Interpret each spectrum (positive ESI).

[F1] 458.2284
309.1080/130 <C14H17N2O6+>;397.2121/143 <C23H29N2O4+>;441.2022/999 <C24H29N2O6+>;458.2287/53 <C24H32N3O6+ precursor>
Assignment: Tentative composition C24H32N3O6+. RT 5.8 min.

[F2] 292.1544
83.0492/7 <C5H7O+>;87.0441/10 <C4H7O2+>;95.0855/12 <C7H11+>;101.0596/16 <C5H9O2+>;102.0629/10;109.1011/9 <C8H13+>;112.0392/10 <C5H6NO2+>;123.1167/30 <C9H15+>;124.0392/122 <C6H6NO2+>;138.0548/97 <C7H8NO2+>
150.0547/7 <C8H8NO2+>;152.0705/52 <C8H10NO2+>;164.0704/7 <C9H10NO2+>;187.1112/6 <C13H15O+>;190.0860/14 <C11H12NO2+>;204.1014/11 <C12H14NO2+>;246.1487/149 <C15H20NO2+>;256.1330/13 <C16H18NO2+>;274.1436/25 <C16H20NO3+>;292.1542/999 <C16H22NO4+ precursor>
Assignment: Likely formula C16H21NO4 ([M+H]+, ion C16H22NO4+). RT 5.8 min.

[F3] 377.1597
107.0854/78 <C8H11+>;109.0646/72 <C7H9O+>;119.0854/73 <C9H11+>;135.0802/80;197.1326/72 <C15H17+>;201.0905/109 <C13H13O2+>;225.1270/91 <C16H17O+>;243.1379/80 <C16H19O2+>;253.1219/87 <C17H17O2+>;267.1379/73 <C18H19O2+>
271.1328/115 <C17H19O3+>;285.1484/110 <C18H21O3+>;295.1331/90 <C19H19O3+>;299.1280/140 <C18H19O4+>;313.1437/204 <C19H21O4+>;317.1394/114 <C18H21O5+>;318.1237/85;331.1544/200 <C19H23O5+>;341.1385/156 <C20H21O5+>;359.1500/357 <C20H23O6+>
359.1870/81;377.1614/999 <C20H25O7+ precursor>
Assignment: Ion formula C20H25O7+; adduct and structure open. RT 5.8 min.

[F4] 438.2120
107.0853/181 <C8H11+>;177.0907/179 <C11H13O2+>;269.1530/226 <C18H21O2+>;297.1481/245 <C19H21O3+>;311.1643/234 <C20H23O3+>;315.1223/181;325.1440/193 <C20H21O4+>;329.1743/204 <C20H25O4+>;339.1589/310 <C21H23O4+>;343.1549/271 <C20H23O5+>
357.1322/337 <C20H21O6+>;357.1696/556 <C21H25O5+>;367.1534/198 <C22H23O5+>;375.1429/446 <C20H23O7+>;375.1811/455 <C21H27O6+>;385.1184/225;385.1653/508 <C22H25O6+>;403.1358/559;403.1754/999 <C22H27O7+>;421.1445/379
421.1939/712;438.2108/590 <C22H32NO8+ precursor>
Assignment: Likely formula C22H28O8 ([M+NH4]+, ion C22H32NO8+). RT 5.8 min.

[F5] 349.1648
109.0648/170 <C7H9O+>;123.0805/179;149.0961/185 <C10H13O+>;159.1170/178 <C12H15+>;187.1118/198 <C13H15O+>;225.1272/205 <C16H17O+>;229.1218/204 <C15H17O2+>;243.1005/180;243.1378/440 <C16H19O2+>;257.1534/256 <C17H21O2+>
261.1480/212 <C16H21O3+>;267.1379/221 <C18H19O2+>;271.1331/235 <C17H19O3+>;285.1484/440 <C18H21O3+>;289.1438/362 <C17H21O4+>;303.1593/433 <C18H23O4+>;313.1432/308 <C19H21O4+>;313.1801/181;331.1182/192;331.1543/715 <C19H23O5+>
331.1927/201;349.1646/999 <C19H25O6+ precursor>
Assignment: Ion formula C19H25O6+; adduct and structure open. RT 5.9 min.

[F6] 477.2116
173.0596/187 <C11H9O2+>;175.0752/135 <C11H11O2+>;187.0751/122 <C12H11O2+>;225.0913/235 <C15H13O2+>;251.1067/450 <C17H15O2+>;253.0862/167 <C16H13O3+>;279.1386/113 <C19H19O2+>;293.1532/281 <C20H21O2+>;297.1125/116 <C18H17O4+>;321.1487/387
339.1591/265 <C21H23O4+>;349.1438/169 <C22H21O4+>;353.1388/118;367.1534/599 <C22H23O5+>;385.1643/999 <C22H25O6+>;389.1591/167 <C21H25O7+>;395.1862/291 <C24H27O5+>;413.1986/148;423.1808/185 <C25H27O6+>;441.1922/266 <C25H29O7+>
459.2023/974 <C25H31O8+>;477.2129/579 <C25H33O9+ precursor>
Assignment: Likely formula C25H32O9 ([M+H]+, ion C25H33O9+). RT 5.9 min.

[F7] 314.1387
121.0647/296 <C8H9O+>;145.0283/267 <C9H5O2+>;177.0545/999 <C10H9O3+>;211.1445/41;279.1228/53;314.1391/331 <C18H20NO4+ precursor>
Assignment: Level 3: C18H19NO4 | [M+H]+ | feruloyltyramine or isomer | COc1cc(C=CC(=O)NCCc2ccc(O)cc2)ccc1O. RT 5.9 min.

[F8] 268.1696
91.0542/139 <C7H7+>;105.0699/40 <C8H9+>;132.0807/175 <C9H10N+>;143.0854/122 <C11H11+>;167.0855/55 <C13H11+>;181.1010/54 <C14H13+>;250.1590/999 <C18H20N+>;268.1693/80 <C18H22NO+ precursor>
Assignment: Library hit: Azacyclonol; C18H21NO; [M+H]+; OC(c1ccccc1)(c1ccccc1)C1CCNCC1. A positional isomer or stereoisomer could give the same spectrum. (Benzene and substituted derivatives). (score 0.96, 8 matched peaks). RT 5.9 min.

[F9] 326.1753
88.0405/247;91.0554/40;102.0561/82;114.0549/150 <C5H8NO2+>;123.1167/41 <C9H15+>;140.0705/69 <C7H10NO2+>;158.0002/212;172.0158/183;186.0315/55;245.1167/52 <C15H17O3+>
262.1595/98 <C19H20N+>;263.1282/71;280.1095/369 <C18H16O3+•>;290.0926/41;291.1228/85;291.1590/64;308.1032/109;308.1642/999 <C20H22NO2+>;309.1327/88;326.1750/569 <C20H24NO3+ precursor>
Assignment: Likely formula C20H23NO3 ([M+H]+, ion C20H24NO3+). RT 5.9 min.
Chance of each structure for C20H23NO3 [M+H]+: O=C(O)CN1CCC(C(O)(c2ccccc2)c2ccccc2)CC1 (in silico) 17%; something else 83%

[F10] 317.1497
134.0598/58 <C8H8NO+>;136.0756/212 <C8H10NO+>;148.0756/771 <C9H10NO+>;157.1015/40 <C12H13+>;166.0862/842 <C9H12NO2+>;174.0913/118 <C11H12NO+>;176.0707/84 <C10H10NO2+>;194.0811/999 <C10H12NO3+>;211.1118/46 <C15H15O+>;229.1333/94 <C14H17N2O+>
253.1214/49;257.0785/41;257.1258/50;271.1420/214;289.1527/54;299.0945/49;299.1356/193;299.1678/61
Assignment: Ion formula C17H21N2O4+; adduct and structure open. RT 5.9 min.

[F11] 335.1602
229.1347/91;243.1133/157 <C14H15N2O2+>;257.1284/953 <C15H17N2O2+>;259.1444/45 <C15H19N2O2+>;285.1232/999 <C16H17N2O3+>;303.1337/617 <C16H19N2O4+>
Assignment: Likely formula C17H22N2O5 ([M+H]+, ion C17H23N2O5+). RT 5.9 min.

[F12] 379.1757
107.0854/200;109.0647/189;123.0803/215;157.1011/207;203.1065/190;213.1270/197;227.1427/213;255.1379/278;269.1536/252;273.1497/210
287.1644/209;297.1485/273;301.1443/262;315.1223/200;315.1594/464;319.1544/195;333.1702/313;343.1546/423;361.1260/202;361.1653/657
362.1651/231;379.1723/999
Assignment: Unknown. RT 5.9 min.

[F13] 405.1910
107.0855/160 <C8H11+>;135.0804/168;173.0957/182 <C12H13O+>;225.1274/164 <C16H17O+>;253.1219/162 <C17H17O2+>;267.1378/169 <C18H19O2+>;281.1175/163;281.1516/173;295.1327/183 <C19H19O3+>;299.1278/164 <C18H19O4+>
299.1641/218 <C19H23O3+>;313.1433/164 <C19H21O4+>;323.1643/191 <C21H23O3+>;341.1393/264 <C20H21O5+>;341.1750/336 <C21H25O4+>;359.1485/235 <C20H23O6+>;359.1889/273;369.1319/204;369.1720/314;387.1425/352
387.1813/548 <C22H27O6+>;405.1913/999 <C22H29O7+ precursor>
Assignment: Ion formula C22H29O7+; adduct and structure open. Likely class: Prenol lipids. RT 6.0 min.

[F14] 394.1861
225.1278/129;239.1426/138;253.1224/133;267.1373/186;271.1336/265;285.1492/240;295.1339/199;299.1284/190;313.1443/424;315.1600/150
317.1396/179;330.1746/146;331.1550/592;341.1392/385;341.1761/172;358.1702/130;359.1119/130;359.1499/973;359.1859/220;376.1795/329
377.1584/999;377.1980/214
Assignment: Unknown. RT 6.0 min.

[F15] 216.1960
104.0705/177 <C4H10NO2+>;142.1590/644 <C9H20N+>;216.1956/999 <C12H26NO2+ precursor>
Assignment: Likely formula C12H25NO2 ([M+H]+, ion C12H26NO2+). Likely class: Carboxylic acids and derivatives. RT 6.0 min.

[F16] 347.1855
107.0855/109 <C8H11+>;121.1010/110;133.1012/102;135.0803/94;145.1009/102 <C11H13+>;149.0960/97 <C10H13O+>;157.1011/92 <C12H13+>;161.0597/103 <C10H9O2+>;199.1116/103 <C14H15O+>;237.1637/218 <C18H21+>
241.1218/118 <C16H17O2+>;241.1584/111 <C17H21O+>;265.1586/403 <C19H21O+>;269.1539/116 <C18H21O2+>;283.1334/124 <C18H19O3+>;283.1691/429 <C19H23O2+>;293.1531/344 <C20H21O2+>;301.1440/158 <C18H21O4+>;311.1290/100;311.1637/944 <C20H23O3+>
329.1387/183;329.1752/999 <C20H25O4+>
Assignment: Ion formula C20H27O5+; adduct and structure open. RT 6.0 min.

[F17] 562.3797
81.0700/59 <C6H9+>;87.0442/92 <C4H7O2+>;87.0805/144 <C5H11O+>;89.0598/999 <C4H9O2+>;95.0491/63 <C6H7O+>;95.0858/55 <C7H11+>;107.0855/71 <C8H11+>;109.0648/74 <C7H9O+>;117.0910/55 <C6H13O2+>;121.1012/56
131.1067/277 <C7H15O2+>;133.0858/427;137.0962/55 <C9H13O+>;151.0754/63 <C9H11O2+>;159.0803/55 <C11H11O+>;161.0961/62 <C11H13O+>;175.1116/59 <C12H15O+>;175.1325/125 <C9H19O3+>;177.1126/156 <C8H17O4+>;191.1064/55 <C12H15O2+>
527.2214/77;544.2343/55
Assignment: Likely formula C25H52O12 ([M+NH4]+, ion C25H56NO12+). RT 6.0 min.
Chance of each structure for C25H52O12 [M+NH4]+: CCCOCCOCCOCCOCCOCCOCCOCCOCCOCCOCCOCCO 24%; CC(C)OCCOCCOCCOCCOCCOCCOCCOCCOCCOCCOCCO 13%; something else 63%

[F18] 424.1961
84.0808/173;176.1063/211 <C11H14NO+>;255.1383/156 <C17H19O2+>;283.1329/231 <C18H19O3+>;297.1486/190 <C19H21O3+>;301.1436/211 <C18H21O4+>;315.1590/216 <C19H23O4+>;325.1433/283 <C20H21O4+>;325.1803/158;329.1382/247 <C19H21O5+>
343.1537/499 <C20H23O5+>;343.1911/214;347.1496/201 <C19H23O6+>;361.1270/149 <C19H21O7+>;361.1647/536 <C20H25O6+>;371.1487/449 <C21H23O6+>;371.1867/276;389.1593/999 <C21H25O7+>;389.1983/282;406.2767/280
407.1697/744 <C21H27O8+>;424.1943/293 <C21H30NO8+ precursor>
Assignment: Ion formula C21H30NO8+; adduct and structure open. RT 6.0 min.

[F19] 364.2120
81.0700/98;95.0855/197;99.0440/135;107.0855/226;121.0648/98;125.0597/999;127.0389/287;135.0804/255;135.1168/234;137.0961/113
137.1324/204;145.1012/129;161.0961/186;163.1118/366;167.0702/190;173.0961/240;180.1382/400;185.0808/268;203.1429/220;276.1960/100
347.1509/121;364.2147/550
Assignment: Unassigned. RT 6.0 min.

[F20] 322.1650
95.0855/44 <C7H11+>;123.1167/52 <C9H15+>;154.0498/349 <C7H8NO3+>;168.0654/240 <C8H10NO3+>;182.0810/127 <C9H12NO3+>;216.1018/69 <C13H14NO2+>;230.1175/150 <C14H16NO2+>;244.1332/51 <C15H18NO2+>;245.1407/118 <C15H19NO2+•>;276.1593/999 <C16H22NO3+>
304.1543/327 <C17H22NO4+>;322.1648/984 <C17H24NO5+ precursor>
Assignment: Likely formula C17H23NO5 ([M+H]+, ion C17H24NO5+). RT 6.0 min.

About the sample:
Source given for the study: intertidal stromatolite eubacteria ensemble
Acquired on: Q Exactive
Study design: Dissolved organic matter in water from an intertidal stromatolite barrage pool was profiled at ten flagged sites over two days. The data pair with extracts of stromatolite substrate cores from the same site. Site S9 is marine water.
Site: S4
Setting: stromatolite barrage pool
Method: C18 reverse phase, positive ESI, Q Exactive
Material: pool water (dissolved organic matter)
Dataset: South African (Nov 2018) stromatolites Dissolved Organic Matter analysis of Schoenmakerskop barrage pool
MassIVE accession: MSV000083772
